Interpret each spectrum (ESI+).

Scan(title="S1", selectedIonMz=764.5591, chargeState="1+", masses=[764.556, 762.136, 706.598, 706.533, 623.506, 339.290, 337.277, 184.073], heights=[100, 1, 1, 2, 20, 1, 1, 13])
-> ether phosphatidylcholine; PC O-36:6; C44H78NO7P; [M+H]+. Retention time: 364 s.
Annotated peaks: m/z 184.073 C5H15NO4P+; m/z 623.506 C41H67O4+; m/z 764.556 C44H79NO7P+ (precursor)

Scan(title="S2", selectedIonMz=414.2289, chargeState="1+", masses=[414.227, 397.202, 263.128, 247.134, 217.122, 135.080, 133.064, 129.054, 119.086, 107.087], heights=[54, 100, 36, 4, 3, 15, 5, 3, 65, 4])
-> Ion formula C24H32NO5+; adduct and structure open. (p = 0.99). Retention time: 58 s.
Annotated peaks: m/z 119.086 C9H11+; m/z 133.064 C9H9O+; m/z 135.080 C9H11O+; m/z 247.134 C15H19O3+; m/z 263.128 C15H19O4+; m/z 397.202 C24H29O5+ (NH3 lost); m/z 414.227 C24H32NO5+ (precursor)

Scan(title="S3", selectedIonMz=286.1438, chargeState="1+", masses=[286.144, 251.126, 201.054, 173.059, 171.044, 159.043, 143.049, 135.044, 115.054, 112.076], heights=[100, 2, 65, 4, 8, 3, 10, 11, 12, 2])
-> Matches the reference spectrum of Piperine. Formula C17H19NO3, ion [M+H]+, structure O=C(C=CC=Cc1ccc2c(c1)OCO2)N1CCCCC1. Isomers are not excluded. (Alkaloids and derivatives). Retention time: 34 s.
Annotated peaks: m/z 115.054 C9H7+; m/z 135.044 C8H7O2+; m/z 143.049 C10H7O+; m/z 171.044 C11H7O2+; m/z 173.059 C11H9O2+; m/z 201.054 C12H9O3+ (C5H11N lost); m/z 286.144 C17H20NO3+ (precursor)

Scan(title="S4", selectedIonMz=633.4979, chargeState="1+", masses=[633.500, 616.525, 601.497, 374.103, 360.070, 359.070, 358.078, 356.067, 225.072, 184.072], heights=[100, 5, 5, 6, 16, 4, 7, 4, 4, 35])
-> [M+H]+ of SM 29:1;O2, C34H69N2O6P (rule-based lipid annotation). Only the total of carbons and double bonds is known. Retention time: 237 s.

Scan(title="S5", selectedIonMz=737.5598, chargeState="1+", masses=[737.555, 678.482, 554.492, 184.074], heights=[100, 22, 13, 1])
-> Ion C40H79N2NaO6P+, likely [M+Na]+ of C40H79N2O6P; structure open. (p = 0.99). Retention time: 340 s.
Annotated peaks: m/z 678.482 C37H70NNaO6P+ (C3H9N lost); m/z 737.555 C40H79N2NaO6P+ (precursor)

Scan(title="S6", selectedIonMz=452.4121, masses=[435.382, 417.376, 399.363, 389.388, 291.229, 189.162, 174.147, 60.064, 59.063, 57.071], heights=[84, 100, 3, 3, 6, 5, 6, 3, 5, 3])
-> Unknown. Retention time: 240 s.

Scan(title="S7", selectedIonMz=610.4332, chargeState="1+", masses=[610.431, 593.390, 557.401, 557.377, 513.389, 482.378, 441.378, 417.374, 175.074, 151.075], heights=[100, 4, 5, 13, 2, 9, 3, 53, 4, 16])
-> Ion C34H60NO8+, likely [M+NH4]+ of C34H56O8; structure open. Likely class: Prenol lipids. (p = 0.98). Retention time: 184 s.
Structure candidates for C34H56O8 [M+NH4]+, most likely first: 19% Cc1c(OC2OC(C(=O)O)C(O)C(O)C2O)cc2c(c1C)OC(C)(CCCC(C)CCCC(C)CCCC(C)C)CC2 (in silico); 81% something else
Annotated peaks: m/z 151.075 C9H11O2+; m/z 417.374 C28H49O2+; m/z 482.378 C32H50O3+•; m/z 610.431 C34H60NO8+ (precursor)

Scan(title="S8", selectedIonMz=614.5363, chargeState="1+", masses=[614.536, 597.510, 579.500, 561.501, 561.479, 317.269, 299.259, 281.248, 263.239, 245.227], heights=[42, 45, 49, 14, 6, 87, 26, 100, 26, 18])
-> Ion C36H72NO6+, likely [M+NH4]+ of C36H68O6; structure open. (p = 0.90). Retention time: 174 s.
Annotated peaks: m/z 245.227 C18H29+; m/z 281.248 C18H33O2+; m/z 299.259 C18H35O3+; m/z 317.269 C18H37O4+; m/z 579.500 C36H67O5+ (H2O + NH3 lost); m/z 597.510 C36H69O6+ (NH3 lost); m/z 614.536 C36H72NO6+ (precursor)

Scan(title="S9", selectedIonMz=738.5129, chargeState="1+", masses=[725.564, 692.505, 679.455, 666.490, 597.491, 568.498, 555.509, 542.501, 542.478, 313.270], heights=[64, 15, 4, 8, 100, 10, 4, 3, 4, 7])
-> Level 3: PE 36:5 | C41H72NO8P | [M+H]+. Retention time: 360 s.
Annotated peaks: m/z 542.478 C32H64NO5+; m/z 597.491 C39H65O4+; m/z 692.505 C40H71NO6P+ (CH2O2 lost)

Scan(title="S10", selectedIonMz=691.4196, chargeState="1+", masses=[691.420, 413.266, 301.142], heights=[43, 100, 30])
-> Ion formula C40H60NaO8+; adduct and structure open. (p = 0.94). Retention time: 238 s.
Annotated peaks: m/z 413.266 C24H38NaO4+; m/z 691.420 C40H60NaO8+ (precursor)

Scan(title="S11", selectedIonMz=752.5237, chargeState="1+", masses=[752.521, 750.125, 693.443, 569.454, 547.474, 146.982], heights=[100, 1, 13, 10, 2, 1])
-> Ion C40H76NNaO8P+, likely [M+Na]+ of C40H76NO8P; structure open. Likely class: Glycerophospholipids. (p = 0.98). Retention time: 338 s.
Annotated peaks: m/z 146.982 C2H5NaO4P+; m/z 693.443 C37H67NaO8P+ (C3H9N lost); m/z 752.521 C40H76NNaO8P+ (precursor)

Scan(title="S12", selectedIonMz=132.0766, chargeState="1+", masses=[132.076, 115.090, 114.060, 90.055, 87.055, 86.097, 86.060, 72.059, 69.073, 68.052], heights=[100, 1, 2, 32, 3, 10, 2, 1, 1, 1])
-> Creatine, CN(CC(=O)O)C(=N)N; C4H9N3O2, [M+H]+. No standard was run. Likely class: Carboxylic acids and derivatives. (p = 0.92). Retention time: 22 s.
Structure candidates for C4H9N3O2 [M+H]+, most likely first: 92% Creatine, CN(CC(=O)O)C(=N)N; 8% something else
Annotated peaks: m/z 87.055 C3H7N2O+ (CH3NO lost); m/z 90.055 C3H8NO2+ (CH2N2 lost); m/z 132.076 C4H10N3O2+ (precursor)

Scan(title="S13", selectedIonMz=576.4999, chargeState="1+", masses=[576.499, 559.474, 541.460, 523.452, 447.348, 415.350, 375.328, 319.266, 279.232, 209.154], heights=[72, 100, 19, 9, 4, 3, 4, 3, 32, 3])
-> Ion C36H66NO4+, likely [M+NH4]+ of C36H62O4; structure open. Likely class: Fatty Acyls. (p = 0.97). Retention time: 260 s.
Annotated peaks: m/z 279.232 C18H31O2+; m/z 447.348 C28H47O4+; m/z 523.452 C36H59O2+ (2 H2O + NH3 lost); m/z 541.460 C36H61O3+ (H2O + NH3 lost); m/z 559.474 C36H63O4+ (NH3 lost); m/z 576.499 C36H66NO4+ (precursor)

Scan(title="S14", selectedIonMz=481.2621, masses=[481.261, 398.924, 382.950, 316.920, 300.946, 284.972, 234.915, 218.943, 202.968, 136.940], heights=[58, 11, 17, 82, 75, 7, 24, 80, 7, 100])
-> Unassigned. Retention time: 23 s.

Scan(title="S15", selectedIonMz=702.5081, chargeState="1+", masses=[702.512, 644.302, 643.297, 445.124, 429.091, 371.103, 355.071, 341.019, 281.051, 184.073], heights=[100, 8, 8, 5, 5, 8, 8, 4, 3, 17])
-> Level 3: PC 30:2 | C38H72NO8P | [M+H]+. Retention time: 294 s.
Annotated peaks: m/z 184.073 C5H15NO4P+; m/z 702.512 C38H73NO8P+ (precursor)

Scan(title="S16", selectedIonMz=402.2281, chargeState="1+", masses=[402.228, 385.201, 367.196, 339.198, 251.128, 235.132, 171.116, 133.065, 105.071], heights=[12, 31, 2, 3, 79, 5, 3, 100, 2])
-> Tentative composition C23H32NO5+. (p = 0.67). Retention time: 55 s.
Annotated peaks: m/z 133.065 C9H9O+; m/z 235.132 C14H19O3+; m/z 251.128 C14H19O4+; m/z 385.201 C23H29O5+ (NH3 lost); m/z 402.228 C23H32NO5+ (precursor)

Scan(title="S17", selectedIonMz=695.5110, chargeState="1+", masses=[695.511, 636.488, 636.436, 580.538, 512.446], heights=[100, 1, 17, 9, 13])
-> Lipid SM 32:2;O2 (C37H73N2O6P, [M+Na]+); chains and positions are not fixed. (p = 0.96). Retention time: 271 s.
Annotated peaks: m/z 636.436 C34H64NNaO6P+ (C3H9N lost); m/z 695.511 C37H73N2NaO6P+ (precursor)

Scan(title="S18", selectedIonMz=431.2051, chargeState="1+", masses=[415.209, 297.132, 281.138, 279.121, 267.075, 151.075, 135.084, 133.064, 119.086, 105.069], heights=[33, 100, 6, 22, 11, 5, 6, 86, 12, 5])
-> Ion C24H31O7+, likely [M+H]+ of C24H30O7; structure open. (p = 0.96). Retention time: 33 s.
Annotated peaks: m/z 119.086 C9H11+; m/z 133.064 C9H9O+; m/z 151.075 C9H11O2+; m/z 279.121 C15H19O5+; m/z 281.138 C15H21O5+; m/z 297.132 C15H21O6+

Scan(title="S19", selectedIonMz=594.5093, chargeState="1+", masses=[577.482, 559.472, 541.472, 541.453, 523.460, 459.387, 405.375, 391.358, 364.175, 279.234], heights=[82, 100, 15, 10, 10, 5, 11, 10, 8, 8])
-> Ion formula C36H68NO5+; adduct and structure open. (p = 0.90). Retention time: 189 s.
Annotated peaks: m/z 391.358 C26H47O2+; m/z 405.375 C27H49O2+; m/z 559.472 C36H63O4+ (H2O + NH3 lost); m/z 577.482 C36H65O5+ (NH3 lost)

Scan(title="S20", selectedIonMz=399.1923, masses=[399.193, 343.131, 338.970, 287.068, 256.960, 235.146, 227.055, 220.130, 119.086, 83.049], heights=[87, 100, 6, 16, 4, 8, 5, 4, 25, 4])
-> No confident match or formula. Retention time: 58 s.

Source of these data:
Run type: pooled QC
Data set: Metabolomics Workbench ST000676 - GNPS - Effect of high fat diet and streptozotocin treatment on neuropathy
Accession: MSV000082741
